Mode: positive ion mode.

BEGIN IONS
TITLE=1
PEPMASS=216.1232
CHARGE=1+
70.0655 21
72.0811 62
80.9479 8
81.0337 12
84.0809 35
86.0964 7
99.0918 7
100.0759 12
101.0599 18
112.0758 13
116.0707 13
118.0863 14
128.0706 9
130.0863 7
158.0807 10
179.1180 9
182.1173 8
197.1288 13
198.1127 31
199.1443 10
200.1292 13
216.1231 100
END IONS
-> The ion is C10H18NO4+. Estimated probability 1.00. Observed at 0.2 min.
Peaks: 216.1231 = precursor; 198.1127 = C10H16NO3+ (loss of H2O); 158.0807 = C7H12NO3+ (loss of C3H6O); 130.0863 = C6H12NO2+ (loss of C4H6O2); 128.0706 = C6H10NO2+ (loss of C4H8O2); 118.0863 = C5H12NO2+ (loss of C5H6O2); 116.0707 = C5H10NO2+ (loss of C5H8O2); 112.0758 = C6H10NO+ (loss of C4H8O3); 101.0599 = C5H9O2+ (loss of C5H9NO2); 100.0759 = C5H10NO+ (loss of C5H8O3); 86.0964 = C5H12N+ (loss of C5H6O4); 84.0809 = C5H10N+ (loss of C5H8O4); 81.0337 = C5H5O+ (loss of C5H13NO3); 72.0811 = C4H10N+ (loss of C6H8O4); 70.0655 = C4H8N+ (loss of C6H10O4)

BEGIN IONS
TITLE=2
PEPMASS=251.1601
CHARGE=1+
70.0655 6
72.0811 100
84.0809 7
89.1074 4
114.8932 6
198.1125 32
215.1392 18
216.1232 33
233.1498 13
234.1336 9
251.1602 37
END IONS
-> Ion C10H23N2O5+, likely [M+H]+ of C10H22N2O5; structure open. Likely class: Organooxygen compounds. Estimated probability 1.00. Observed at 0.2 min.
Peaks: 251.1602 = precursor; 234.1336 = C10H20NO5+ (loss of NH3); 233.1498 = C10H21N2O4+ (loss of H2O); 216.1232 = C10H18NO4+ (loss of H2O + NH3); 215.1392 = C10H19N2O3+ (loss of 2 H2O); 198.1125 = C10H16NO3+ (loss of 2 H2O + NH3); 89.1074 = C4H13N2+ (loss of C6H10O5); 84.0809 = C5H10N+ (loss of C5H13NO5); 72.0811 = C4H10N+ (loss of C6H13NO5); 70.0655 = C4H8N+ (loss of C6H15NO5)
Structure candidates for C10H22N2O5 [M+H]+, most likely first: NCCCCNCC(=O)C(O)C(O)C(O)CO (in silico): 0.05; NCCCCNC1C(O)OC(CO)C(O)C1O (in silico): 0.04; NCCCCNCC1(O)OC(CO)C(O)C1O (in silico): 0.04; NCCCCNC(C=O)C(O)C(O)C(O)CO (in silico): 0.03; none of these: 0.84

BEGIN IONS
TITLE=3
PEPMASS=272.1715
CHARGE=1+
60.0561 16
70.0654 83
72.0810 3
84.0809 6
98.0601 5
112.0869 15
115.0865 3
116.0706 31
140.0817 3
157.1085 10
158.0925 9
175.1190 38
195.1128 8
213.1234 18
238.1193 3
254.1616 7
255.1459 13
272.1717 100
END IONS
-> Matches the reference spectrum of Prolylarginine. Formula C11H21N5O3, ion [M+H]+, structure N=C(N)NCCCC(NC(=O)C1CCCN1)C(=O)O. Observed at 0.3 min.
Peaks: 272.1717 = precursor; 255.1459 = C11H19N4O3+ (loss of NH3); 254.1616 = C11H20N5O2+ (loss of H2O); 213.1234 = C10H17N2O3+ (loss of CH5N3); 195.1128 = C10H15N2O2+ (loss of CH7N3O); 175.1190 = C6H15N4O2+ (loss of C5H7NO); 158.0925 = C6H12N3O2+ (loss of C5H10N2O); 157.1085 = C6H13N4O+ (loss of C5H9NO2); 140.0817 = C6H10N3O+ (loss of C5H12N2O2); 116.0706 = C5H10NO2+ (loss of C6H12N4O); 115.0865 = C5H11N2O+ (loss of C6H11N3O2); 112.0869 = C5H10N3+ (loss of C6H12N2O3); 98.0601 = C5H8NO+ (loss of C6H14N4O2); 84.0809 = C5H10N+ (loss of C6H12N4O3); 72.0810 = C4H10N+; 70.0654 = C4H8N+ pyrrolinium (proline/pyrrolidine immonium)

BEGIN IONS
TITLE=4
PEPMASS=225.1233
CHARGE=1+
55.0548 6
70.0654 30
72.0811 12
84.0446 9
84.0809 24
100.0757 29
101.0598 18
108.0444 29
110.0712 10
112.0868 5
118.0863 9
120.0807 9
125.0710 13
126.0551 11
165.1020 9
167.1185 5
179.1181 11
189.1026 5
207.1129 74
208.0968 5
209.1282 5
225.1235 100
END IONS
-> Ion C11H17N2O3+, likely [M+H]+ of C11H16N2O3; structure open. Estimated probability 0.83. Observed at 0.4 min.
Peaks: 225.1235 = precursor; 208.0968 = C11H14NO3+ (loss of NH3); 207.1129 = C11H15N2O2+ (loss of H2O); 189.1026 = C11H13N2O+ (loss of 2 H2O); 179.1181 = C10H15N2O+ (loss of CH2O2); 167.1185 = C9H15N2O+ (loss of C2H2O2); 165.1020 = C9H13N2O+ (loss of C2H4O2); 126.0551 = C6H8NO2+ (loss of C5H9NO); 125.0710 = C6H9N2O+ (loss of C5H8O2); 120.0807 = C8H10N+ (loss of C3H7NO3); 118.0863 = C5H12NO2+ (loss of C6H5NO); 108.0444 = C6H6NO+ (loss of C5H11NO2); 101.0598 = C5H9O2+ (loss of C6H8N2O); 100.0757 = C5H10NO+ (loss of C6H7NO2); 84.0809 = C5H10N+ (loss of C6H7NO3); 84.0446 = C4H6NO+ (loss of C7H11NO2); 72.0811 = C4H10N+ (loss of C7H7NO3); 70.0654 = C4H8N+ (loss of C7H9NO3); 55.0548 = C4H7+ (loss of C7H10N2O3)

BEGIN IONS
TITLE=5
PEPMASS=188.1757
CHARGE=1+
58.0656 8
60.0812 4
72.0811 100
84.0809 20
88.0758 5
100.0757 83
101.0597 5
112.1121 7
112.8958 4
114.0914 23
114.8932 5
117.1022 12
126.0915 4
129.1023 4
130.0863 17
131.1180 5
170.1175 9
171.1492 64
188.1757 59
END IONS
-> [M+H]+, C9H21N3O, CC(=O)NCCCNCCCCN, N1-Acetylspermidine [level 2] No standard was run, so an isomer is possible. Observed at 0.3 min.
Peaks: 188.1757 = precursor; 171.1492 = C9H19N2O+ (loss of NH3); 131.1180 = C6H15N2O+ (loss of C3H7N); 129.1023 = C6H13N2O+ (loss of C3H9N); 117.1022 = C5H13N2O+ (loss of C4H9N); 114.0914 = C6H12NO+ (loss of C3H10N2); 112.1121 = C7H14N+ (loss of C2H8N2O); 100.0757 = C5H10NO+ (loss of C4H12N2); 84.0809 = C5H10N+ (loss of C4H12N2O); 72.0811 = C4H10N+ (loss of C5H12N2O); 58.0656 = C3H8N+ (loss of C6H14N2O)

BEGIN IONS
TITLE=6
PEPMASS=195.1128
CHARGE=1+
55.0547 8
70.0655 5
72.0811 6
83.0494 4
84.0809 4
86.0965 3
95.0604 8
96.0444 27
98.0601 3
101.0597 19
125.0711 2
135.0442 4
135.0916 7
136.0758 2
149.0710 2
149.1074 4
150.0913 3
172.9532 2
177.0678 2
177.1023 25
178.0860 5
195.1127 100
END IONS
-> The ion is C10H15N2O2+. Estimated probability 0.99. Observed at 0.4 min.
Peaks: 195.1127 = precursor; 178.0860 = C10H12NO2+ (loss of NH3); 177.1023 = C10H13N2O+ (loss of H2O); 150.0913 = C9H12NO+ (loss of CH3NO); 149.1074 = C9H13N2+ (loss of CH2O2); 149.0710 = C8H9N2O+ (loss of C2H6O); 136.0758 = C8H10NO+ (loss of C2H5NO); 135.0916 = C8H11N2+ (loss of C2H4O2); 135.0442 = C8H7O2+ (loss of C2H8N2); 125.0711 = C6H9N2O+ (loss of C4H6O); 101.0597 = C5H9O2+ (loss of C5H6N2); 98.0601 = C5H8NO+ (loss of C5H7NO); 96.0444 = C5H6NO+ (loss of C5H9NO); 95.0604 = C5H7N2+ (loss of C5H8O2); 86.0965 = C5H12N+ (loss of C5H3NO2); 84.0809 = C5H10N+ (loss of C5H5NO2); 83.0494 = C5H7O+ (loss of C5H8N2O); 72.0811 = C4H10N+ (loss of C6H5NO2); 70.0655 = C4H8N+ (loss of C6H7NO2); 55.0547 = C4H7+ (loss of C6H8N2O2)

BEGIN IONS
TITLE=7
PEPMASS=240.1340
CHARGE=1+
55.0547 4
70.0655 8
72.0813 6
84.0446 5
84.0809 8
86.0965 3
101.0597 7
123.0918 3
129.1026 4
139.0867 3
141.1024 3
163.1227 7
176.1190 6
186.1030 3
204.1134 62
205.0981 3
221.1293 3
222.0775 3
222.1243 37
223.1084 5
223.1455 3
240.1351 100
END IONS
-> Ion C11H18N3O3+, likely [M+H]+ of C11H17N3O3; structure open. Estimated probability 0.93. Observed at 0.6 min.
Peaks: 240.1351 = precursor; 223.1084 = C11H15N2O3+ (loss of NH3); 222.1243 = C11H16N3O2+ (loss of H2O); 205.0981 = C11H13N2O2+ (loss of H2O + NH3); 204.1134 = C11H14N3O+ (loss of 2 H2O); 186.1030 = C11H12N3+ (loss of 3 H2O); 176.1190 = C10H14N3+ (loss of CH2O2 + H2O); 163.1227 = C10H15N2+ (loss of CH3NO3); 141.1024 = C7H13N2O+ (loss of C4H5NO2); 139.0867 = C7H11N2O+ (loss of C4H7NO2); 129.1026 = C6H13N2O+ (loss of C5H5NO2); 123.0918 = C7H11N2+ (loss of C4H7NO3); 101.0597 = C5H9O2+ (loss of C6H9N3O); 86.0965 = C5H12N+ (loss of C6H6N2O3); 84.0809 = C5H10N+ (loss of C6H8N2O3); 84.0446 = C4H6NO+ (loss of C7H12N2O2); 72.0813 = C4H10N+ (loss of C7H8N2O3); 70.0655 = C4H8N+ (loss of C7H10N2O3); 55.0547 = C4H7+ (loss of C7H11N3O3)

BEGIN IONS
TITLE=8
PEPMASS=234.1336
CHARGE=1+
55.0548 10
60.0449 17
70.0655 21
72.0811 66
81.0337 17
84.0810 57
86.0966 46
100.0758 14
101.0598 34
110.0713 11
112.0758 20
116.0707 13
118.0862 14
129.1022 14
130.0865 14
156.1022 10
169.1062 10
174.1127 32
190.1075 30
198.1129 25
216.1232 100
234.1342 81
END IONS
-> Ion C10H20NO5+, likely [M+H]+ of C10H19NO5; structure open. Estimated probability 0.94. Observed at 0.3 min.
Peaks: 234.1342 = precursor; 216.1232 = C10H18NO4+ (loss of H2O); 198.1129 = C10H16NO3+ (loss of 2 H2O); 190.1075 = C8H16NO4+ (loss of C2H4O); 174.1127 = C8H16NO3+ (loss of C2H4O2); 156.1022 = C8H14NO2+ (loss of C2H6O3); 130.0865 = C6H12NO2+ (loss of C4H8O3); 118.0862 = C5H12NO2+ (loss of C5H8O3); 116.0707 = C5H10NO2+ (loss of C5H10O3); 112.0758 = C6H10NO+ (loss of C4H10O4); 101.0598 = C5H9O2+ (loss of C5H11NO3); 100.0758 = C5H10NO+ (loss of C5H10O4); 86.0966 = C5H12N+ (loss of C5H8O5); 84.0810 = C5H10N+ (loss of C5H10O5); 81.0337 = C5H5O+ (loss of C5H15NO4); 72.0811 = C4H10N+ (loss of C6H10O5); 70.0655 = C4H8N+ (loss of C6H12O5); 60.0449 = C2H6NO+ (loss of C8H14O4); 55.0548 = C4H7+ (loss of C6H13NO5)

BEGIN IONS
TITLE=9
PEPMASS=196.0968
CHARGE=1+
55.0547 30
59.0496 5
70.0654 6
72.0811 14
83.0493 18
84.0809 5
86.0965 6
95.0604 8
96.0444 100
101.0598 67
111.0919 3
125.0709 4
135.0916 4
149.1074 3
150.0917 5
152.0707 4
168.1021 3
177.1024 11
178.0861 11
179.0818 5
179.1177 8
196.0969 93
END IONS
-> The ion is C10H14NO3+. Estimated probability 0.99. Observed at 0.4 min.
Peaks: 196.0969 = precursor; 178.0861 = C10H12NO2+ (loss of H2O); 152.0707 = C8H10NO2+ (loss of C2H4O); 150.0917 = C9H12NO+ (loss of CH2O2); 101.0598 = C5H9O2+ (loss of C5H5NO); 96.0444 = C5H6NO+ (loss of C5H8O2); 84.0809 = C5H10N+ (loss of C5H4O3); 83.0493 = C5H7O+ (loss of C5H7NO2); 72.0811 = C4H10N+ (loss of C6H4O3); 70.0654 = C4H8N+ (loss of C6H6O3); 59.0496 = C3H7O+ (loss of C7H7NO2); 55.0547 = C4H7+ (loss of C6H7NO3)

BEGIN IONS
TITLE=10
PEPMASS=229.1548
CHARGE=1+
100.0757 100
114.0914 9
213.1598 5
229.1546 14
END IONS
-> The ion is C11H21N2O3+. Estimated probability 0.97. Observed at 0.3 min.
Peaks: 229.1546 = precursor; 114.0914 = C6H12NO+ (loss of C5H9NO2); 100.0757 = C5H10NO+ (loss of C6H11NO2)
Structure candidates, most likely first: Tmap, CC(C(=O)N1CCCC1C(=O)[O-])[N+](C)(C)C as [M]+: 0.23; C[N+](C)(C)CCC(=O)N1CCCC1C(=O)O as [M]+ (in silico): 0.03; none of these: 0.74

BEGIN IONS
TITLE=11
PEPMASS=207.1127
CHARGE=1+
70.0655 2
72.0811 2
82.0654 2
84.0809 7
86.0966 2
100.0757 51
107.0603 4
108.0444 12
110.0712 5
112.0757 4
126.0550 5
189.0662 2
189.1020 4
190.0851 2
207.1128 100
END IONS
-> The ion is C11H15N2O2+. Estimated probability 1.00. Observed at 0.4 min.
Peaks: 207.1128 = precursor; 189.1020 = C11H13N2O+ (loss of H2O); 126.0550 = C6H8NO2+ (loss of C5H7N); 112.0757 = C6H10NO+ (loss of C5H5NO); 108.0444 = C6H6NO+ (loss of C5H9NO); 107.0603 = C6H7N2+ (loss of C5H8O2); 100.0757 = C5H10NO+ (loss of C6H5NO); 84.0809 = C5H10N+ (loss of C6H5NO2); 82.0654 = C5H8N+ (loss of C6H7NO2)

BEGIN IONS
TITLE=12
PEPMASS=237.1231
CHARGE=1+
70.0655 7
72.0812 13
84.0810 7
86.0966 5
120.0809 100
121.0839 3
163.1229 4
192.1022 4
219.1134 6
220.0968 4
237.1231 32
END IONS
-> The ion is C12H17N2O3+. Estimated probability 0.99. Observed at 0.6 min.
Peaks: 237.1231 = precursor; 219.1134 = C12H15N2O2+ (loss of H2O); 120.0809 = C8H10N+ (loss of C4H7NO3); 86.0966 = C5H12N+ (loss of C7H5NO3); 84.0810 = C5H10N+ (loss of C7H7NO3); 72.0812 = C4H10N+ (loss of C8H7NO3); 70.0655 = C4H8N+ (loss of C8H9NO3)

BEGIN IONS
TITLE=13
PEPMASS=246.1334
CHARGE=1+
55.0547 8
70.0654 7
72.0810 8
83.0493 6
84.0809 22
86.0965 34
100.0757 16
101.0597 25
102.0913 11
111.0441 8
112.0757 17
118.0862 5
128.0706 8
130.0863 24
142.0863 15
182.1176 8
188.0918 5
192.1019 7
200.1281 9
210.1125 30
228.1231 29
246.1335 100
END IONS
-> The ion is C11H20NO5+. Estimated probability 0.99. Observed at 0.4 min.
Peaks: 246.1335 = precursor; 228.1231 = C11H18NO4+ (loss of H2O); 210.1125 = C11H16NO3+ (loss of 2 H2O); 200.1281 = C10H18NO3+ (loss of CH2O2); 192.1019 = C11H14NO2+ (loss of 3 H2O); 188.0918 = C8H14NO4+ (loss of C3H6O); 182.1176 = C10H16NO2+ (loss of CH2O2 + H2O); 142.0863 = C7H12NO2+ (loss of C4H8O3); 130.0863 = C6H12NO2+ (loss of C5H8O3); 128.0706 = C6H10NO2+ (loss of C5H10O3); 118.0862 = C5H12NO2+ (loss of C6H8O3); 112.0757 = C6H10NO+ (loss of C5H10O4); 111.0441 = C6H7O2+ (loss of C5H13NO3); 102.0913 = C5H12NO+ (loss of C6H8O4); 101.0597 = C5H9O2+ (loss of C6H11NO3); 100.0757 = C5H10NO+ (loss of C6H10O4); 86.0965 = C5H12N+ (loss of C6H8O5); 84.0809 = C5H10N+ (loss of C6H10O5); 83.0493 = C5H7O+ (loss of C6H13NO4); 72.0810 = C4H10N+ (loss of C7H10O5); 70.0654 = C4H8N+ (loss of C7H12O5); 55.0547 = C4H7+ (loss of C7H13NO5)

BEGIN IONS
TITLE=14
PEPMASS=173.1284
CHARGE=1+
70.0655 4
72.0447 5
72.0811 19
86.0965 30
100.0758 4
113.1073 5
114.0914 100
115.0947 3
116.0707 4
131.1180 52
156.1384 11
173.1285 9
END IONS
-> [M+H]+ of N-(4-acetamidobutyl)acetamide (C8H16N2O2); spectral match. CC(=O)NCCCCNC(C)=O Regioisomers cannot be ruled out by MS2. Observed at 0.5 min.
Peaks: 173.1285 = precursor; 131.1180 = C6H15N2O+ (loss of C2H2O); 114.0914 = C6H12NO+ (loss of C2H5NO); 113.1073 = C6H13N2+ (loss of C2H4O2); 100.0758 = C5H10NO+ (loss of C3H7NO); 86.0965 = C5H12N+ (loss of C3H5NO2); 72.0811 = C4H10N+ (loss of C4H7NO2); 72.0447 = C3H6NO+ (loss of C5H11NO); 70.0655 = C4H8N+ (loss of C4H9NO2)

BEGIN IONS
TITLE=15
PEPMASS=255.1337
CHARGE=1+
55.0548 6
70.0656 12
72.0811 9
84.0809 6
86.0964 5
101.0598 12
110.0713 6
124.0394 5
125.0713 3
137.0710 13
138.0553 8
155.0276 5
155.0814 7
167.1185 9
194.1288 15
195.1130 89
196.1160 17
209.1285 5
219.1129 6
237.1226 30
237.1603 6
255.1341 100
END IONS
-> The ion is C12H19N2O4+. Estimated probability 0.98. Observed at 0.6 min.
Peaks: 255.1341 = precursor; 237.1226 = C12H17N2O3+ (loss of H2O); 219.1129 = C12H15N2O2+ (loss of 2 H2O); 209.1285 = C11H17N2O2+ (loss of CH2O2); 195.1130 = C10H15N2O2+ (loss of C2H4O2); 167.1185 = C9H15N2O+ (loss of C3H4O3); 155.0814 = C7H11N2O2+ (loss of C5H8O2); 138.0553 = C7H8NO2+ (loss of C5H11NO2); 137.0710 = C7H9N2O+ (loss of C5H10O3); 124.0394 = C6H6NO2+ (loss of C6H13NO2); 101.0598 = C5H9O2+ (loss of C7H10N2O2); 86.0964 = C5H12N+ (loss of C7H7NO4); 84.0809 = C5H10N+ (loss of C7H9NO4); 72.0811 = C4H10N+ (loss of C8H9NO4); 70.0656 = C4H8N+ (loss of C8H11NO4); 55.0548 = C4H7+

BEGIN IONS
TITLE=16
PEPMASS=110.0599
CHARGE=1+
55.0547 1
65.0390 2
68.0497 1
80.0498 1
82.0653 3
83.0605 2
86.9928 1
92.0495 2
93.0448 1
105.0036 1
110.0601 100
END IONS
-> The ion is C6H8NO+. Estimated probability 1.00. Observed at 0.3 min.
Peaks: 110.0601 = precursor; 92.0495 = C6H6N+ (loss of H2O); 82.0653 = C5H8N+ (loss of CO); 80.0498 = C5H6N+ (loss of CH2O); 68.0497 = C4H6N+ (loss of C2H2O); 65.0390 = C5H5+ (loss of CH3NO); 55.0547 = C4H7+ (loss of C2HNO)

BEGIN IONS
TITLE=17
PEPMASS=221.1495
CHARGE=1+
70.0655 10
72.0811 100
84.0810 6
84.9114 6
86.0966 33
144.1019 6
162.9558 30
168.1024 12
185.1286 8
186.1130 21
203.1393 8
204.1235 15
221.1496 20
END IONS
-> Ion C9H21N2O4+, likely [M+H]+ of C9H20N2O4; structure open. Estimated probability 0.95. Observed at 0.2 min.
Peaks: 221.1496 = precursor; 204.1235 = C9H18NO4+ (loss of NH3); 203.1393 = C9H19N2O3+ (loss of H2O); 186.1130 = C9H16NO3+ (loss of H2O + NH3); 185.1286 = C9H17N2O2+ (loss of 2 H2O); 168.1024 = C9H14NO2+ (loss of 2 H2O + NH3); 144.1019 = C7H14NO2+ (loss of C2H7NO2); 86.0966 = C5H12N+ (loss of C4H9NO4); 84.0810 = C5H10N+ (loss of C4H11NO4); 72.0811 = C4H10N+ (loss of C5H11NO4); 70.0655 = C4H8N+ (loss of C5H13NO4)
Structure candidates for C9H20N2O4 [M+H]+, most likely first: NCCCCNCC(=O)C(O)C(O)CO (in silico): 0.18; 2-(4-aminobutylamino)oxane-3,4,5-triol, NCCCCNC1OCC(O)C(O)C1O: 0.07; none of these: 0.75

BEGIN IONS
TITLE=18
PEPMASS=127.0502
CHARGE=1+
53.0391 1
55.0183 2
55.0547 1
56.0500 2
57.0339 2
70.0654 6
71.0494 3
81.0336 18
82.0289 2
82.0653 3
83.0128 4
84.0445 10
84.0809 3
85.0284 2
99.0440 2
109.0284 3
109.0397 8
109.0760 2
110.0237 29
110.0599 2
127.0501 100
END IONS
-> Ion C5H7N2O2+, likely [M+H]+ of C5H6N2O2; structure open. Estimated probability 0.95. Observed at 0.4 min.
Peaks: 127.0501 = precursor; 110.0237 = C5H4NO2+ (loss of NH3); 109.0397 = C5H5N2O+ (loss of H2O); 85.0284 = C4H5O2+ (loss of CH2N2); 84.0445 = C4H6NO+ (loss of HNCO); 83.0128 = C4H3O2+ (loss of CH4N2); 82.0289 = C4H4NO+ (loss of CH3NO); 71.0494 = C4H7O+ (loss of CN2O); 57.0339 = C3H5O+ (loss of C2H2N2O); 56.0500 = C3H6N+ (loss of C2HNO2); 55.0547 = C4H7+ (loss of CN2O2); 55.0183 = C3H3O+ (loss of C2H4N2O)
Structure candidates for C5H6N2O2 [M+H]+, most likely first: 6-methyl-1H-pyrimidine-2,4-dione, Cc1cc(=O)[nH]c(=O)[nH]1: 0.11; Thymine, Cc1cnc(O)nc1O: 0.08; none of these: 0.81

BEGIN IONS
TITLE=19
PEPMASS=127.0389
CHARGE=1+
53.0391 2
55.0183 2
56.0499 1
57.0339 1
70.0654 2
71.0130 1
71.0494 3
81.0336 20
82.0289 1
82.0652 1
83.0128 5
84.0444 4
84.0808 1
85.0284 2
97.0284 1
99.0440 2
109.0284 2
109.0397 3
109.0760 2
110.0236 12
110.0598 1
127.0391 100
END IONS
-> The ion is C6H7O3+. Likely class: Pyrans. Estimated probability 1.00. Observed at 0.4 min.
Peaks: 127.0391 = precursor; 109.0284 = C6H5O2+ (loss of H2O); 99.0440 = C5H7O2+ (loss of CO); 97.0284 = C5H5O2+ (loss of CH2O); 85.0284 = C4H5O2+ (loss of C2H2O); 83.0128 = C4H3O2+ (loss of C2H4O); 81.0336 = C5H5O+ (loss of CH2O2); 71.0494 = C4H7O+ (loss of C2O2); 71.0130 = C3H3O2+ (loss of C3H4O); 57.0339 = C3H5O+ (loss of C3H2O2); 55.0183 = C3H3O+ (loss of C3H4O2); 53.0391 = C4H5+ (loss of C2H2O3)

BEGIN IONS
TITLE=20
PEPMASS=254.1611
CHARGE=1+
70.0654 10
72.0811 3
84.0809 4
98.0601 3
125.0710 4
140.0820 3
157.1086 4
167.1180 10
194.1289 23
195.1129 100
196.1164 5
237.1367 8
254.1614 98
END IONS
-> The ion is C11H20N5O2+. Likely class: Carboxylic acids and derivatives. Estimated probability 1.00. Observed at 0.4 min.
Peaks: 254.1614 = precursor; 195.1129 = C10H15N2O2+ (loss of CH5N3); 194.1289 = C10H16N3O+ (loss of CH4N2O); 167.1180 = C9H15N2O+ (loss of C2H5N3O); 125.0710 = C6H9N2O+ (loss of C5H11N3O); 84.0809 = C5H10N+ (loss of C6H10N4O2); 70.0654 = C4H8N+ (loss of C7H12N4O2)

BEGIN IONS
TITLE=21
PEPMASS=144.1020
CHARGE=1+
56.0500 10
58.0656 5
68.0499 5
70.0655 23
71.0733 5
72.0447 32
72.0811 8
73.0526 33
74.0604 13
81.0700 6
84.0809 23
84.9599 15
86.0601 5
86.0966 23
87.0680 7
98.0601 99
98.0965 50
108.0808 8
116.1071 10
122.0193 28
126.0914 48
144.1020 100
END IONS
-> The ion is C7H14NO2+. Estimated probability 0.96. Observed at 0.6 min.
Peaks: 144.1020 = precursor; 126.0914 = C7H12NO+ (loss of H2O); 116.1071 = C6H14NO+ (loss of CO); 108.0808 = C7H10N+ (loss of 2 H2O); 98.0965 = C6H12N+ (loss of CH2O2); 98.0601 = C5H8NO+ (loss of C2H6O); 86.0966 = C5H12N+ (loss of C2H2O2); 86.0601 = C4H8NO+ (loss of C3H6O); 84.0809 = C5H10N+ (loss of C2H4O2); 81.0700 = C6H9+ (loss of CH5NO2); 74.0604 = C3H8NO+ (loss of C4H6O); 72.0811 = C4H10N+ (loss of C3H4O2); 72.0447 = C3H6NO+ (loss of C4H8O); 70.0655 = C4H8N+ (loss of C3H6O2); 68.0499 = C4H6N+ (loss of C3H8O2); 58.0656 = C3H8N+ (loss of C4H6O2); 56.0500 = C3H6N+ (loss of C4H8O2)

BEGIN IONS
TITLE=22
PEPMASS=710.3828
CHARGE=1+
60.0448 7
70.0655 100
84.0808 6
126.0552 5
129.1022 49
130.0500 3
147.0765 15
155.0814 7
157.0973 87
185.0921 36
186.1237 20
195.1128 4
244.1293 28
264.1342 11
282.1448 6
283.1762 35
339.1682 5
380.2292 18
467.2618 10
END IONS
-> Ion C31H52N9O10+, likely [M+H]+ of C31H51N9O10; structure open. Likely class: Polypeptides. Estimated probability 0.98. Observed at 0.4 min.
Peaks: 339.1682 = C16H19N8O+; 282.1448 = C13H20N3O4+; 264.1342 = C13H18N3O3+; 244.1293 = C10H18N3O4+; 186.1237 = C8H16N3O2+; 185.0921 = C8H13N2O3+; 157.0973 = C7H13N2O2+; 155.0814 = C7H11N2O2+; 147.0765 = C5H11N2O3+; 129.1022 = C6H13N2O+; 126.0552 = C6H8NO2+; 84.0808 = C5H10N+; 70.0655 = C4H8N+; 60.0448 = C2H6NO+
Structure candidates for C31H51N9O10 [M+H]+, most likely first: NCCCCC(NC(=O)CNC(=O)C1CCCN1C(=O)C1CCCN1C(=O)C(N)CO)C(=O)N1CCCC1C(=O)NC(CCC(N)=O)C(=O)O (in silico): 0.13; none of these: 0.87

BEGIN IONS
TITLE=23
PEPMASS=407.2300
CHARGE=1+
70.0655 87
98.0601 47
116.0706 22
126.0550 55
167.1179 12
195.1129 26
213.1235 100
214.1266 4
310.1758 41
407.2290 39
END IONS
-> Ion C20H31N4O5+, likely [M+H]+ of C20H30N4O5; structure open. Estimated probability 0.98. Observed at 0.5 min.
Peaks: 407.2290 = precursor; 310.1758 = C15H24N3O4+ (loss of C5H7NO); 213.1235 = C10H17N2O3+ (loss of C10H14N2O2); 195.1129 = C10H15N2O2+; 167.1179 = C9H15N2O+; 126.0550 = C6H8NO2+; 116.0706 = C5H10NO2+; 98.0601 = C5H8NO+; 70.0655 = C4H8N+
Structure candidates for C20H30N4O5 [M+H]+, most likely first: O=C(O)C1CCCN1C(=O)C1CCCN1C(=O)C1CCCN1C(=O)C1CCCN1 (in silico): 0.22; O=C(OC(=O)C1CCCN1C(=O)C1CCCN1)C1CCCN1C(=O)C1CCCN1: 0.04; none of these: 0.74

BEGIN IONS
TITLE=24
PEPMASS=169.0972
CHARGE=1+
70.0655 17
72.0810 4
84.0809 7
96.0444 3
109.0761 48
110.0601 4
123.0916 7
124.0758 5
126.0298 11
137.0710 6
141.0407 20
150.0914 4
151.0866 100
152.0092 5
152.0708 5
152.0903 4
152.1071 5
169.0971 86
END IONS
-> The ion is C8H13N2O2+. Estimated probability 1.00. Observed at 0.4 min.
Peaks: 169.0971 = precursor; 152.0708 = C8H10NO2+ (loss of NH3); 151.0866 = C8H11N2O+ (loss of H2O); 137.0710 = C7H9N2O+ (loss of CH4O); 124.0758 = C7H10NO+ (loss of CH3NO); 123.0916 = C7H11N2+ (loss of CH2O2); 109.0761 = C6H9N2+ (loss of C2H4O2); 84.0809 = C5H10N+ (loss of C3H3NO2); 70.0655 = C4H8N+ (loss of C4H5NO2)

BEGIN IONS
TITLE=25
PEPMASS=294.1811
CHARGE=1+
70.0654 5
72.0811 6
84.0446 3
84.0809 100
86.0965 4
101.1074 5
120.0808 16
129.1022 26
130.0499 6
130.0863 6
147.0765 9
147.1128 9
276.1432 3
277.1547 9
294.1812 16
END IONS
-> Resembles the [M+H]+ spectrum of a known compound (NCCCCC(NC(=O)Cc1ccccc1)C(=O)O, m/z 265.1547); the precursor differs by +CH3N. (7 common, 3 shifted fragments) Likely C15H23N3O3, observed as [M+H]+. The scaffold is a hypothesis. Observed at 0.4 min.
Peaks: 294.1812 = precursor; 277.1547 = C15H21N2O3+ (loss of NH3); 147.1128 = C6H15N2O2+ (loss of C9H9NO); 130.0863 = C6H12NO2+ (loss of C9H12N2O); 129.1022 = C6H13N2O+ (loss of C9H11NO2); 120.0808 = C8H10N+ (loss of C7H14N2O3); 101.1074 = C5H13N2+ (loss of C10H11NO3); 84.0809 = C5H10N+

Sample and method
Sample origin: Homo sapiens
MS platform: Q Exactive
Extract: 80% methanol
Material: saliva
Time: waking
Study: SEED - Saliva Dataset
